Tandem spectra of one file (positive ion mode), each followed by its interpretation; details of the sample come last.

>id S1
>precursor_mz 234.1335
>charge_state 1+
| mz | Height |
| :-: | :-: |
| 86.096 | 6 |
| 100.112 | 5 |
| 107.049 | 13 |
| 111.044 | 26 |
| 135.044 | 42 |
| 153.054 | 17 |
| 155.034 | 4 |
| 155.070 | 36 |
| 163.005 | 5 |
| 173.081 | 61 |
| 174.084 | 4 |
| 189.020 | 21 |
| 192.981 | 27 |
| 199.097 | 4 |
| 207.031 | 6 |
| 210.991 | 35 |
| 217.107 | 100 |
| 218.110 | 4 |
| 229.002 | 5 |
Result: Fragment formulas: 217.107 C10H17O5+, 173.081 C8H13O4+, 135.044 C8H7O2+. The ion is C10H20NO5+. RT 158 s.

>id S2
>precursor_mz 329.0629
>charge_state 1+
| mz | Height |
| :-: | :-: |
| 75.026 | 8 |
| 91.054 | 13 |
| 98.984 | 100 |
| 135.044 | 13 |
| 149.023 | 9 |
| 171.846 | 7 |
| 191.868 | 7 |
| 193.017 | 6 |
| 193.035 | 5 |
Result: Ion C15H14NaO7+, likely [M+Na]+ of C15H14O7; structure open. This ion alone may not settle the call. RT 156 s.

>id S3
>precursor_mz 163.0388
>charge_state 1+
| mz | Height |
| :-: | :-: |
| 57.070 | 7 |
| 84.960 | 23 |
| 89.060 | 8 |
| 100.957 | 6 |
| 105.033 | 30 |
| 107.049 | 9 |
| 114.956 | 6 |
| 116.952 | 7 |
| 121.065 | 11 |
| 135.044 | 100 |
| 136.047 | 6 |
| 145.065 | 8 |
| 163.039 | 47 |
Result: Fragments: 135.044 C8H7O2+, 105.033 C7H5O+. The ion is C9H7O3+. RT 159 s.

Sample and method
The study covers: Bacteria, Fungi
Instrument: Q Exactive Plus
Preparation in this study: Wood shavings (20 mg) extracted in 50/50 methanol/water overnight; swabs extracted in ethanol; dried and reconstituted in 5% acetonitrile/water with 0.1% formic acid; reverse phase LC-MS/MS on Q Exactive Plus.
Method: reverse phase LC-MS/MS, Q Exactive Plus
Material: wood shavings extract
Extract: 50% methanol soak
Study: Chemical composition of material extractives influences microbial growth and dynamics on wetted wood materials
Keywords: metabolomics, built environment, wood
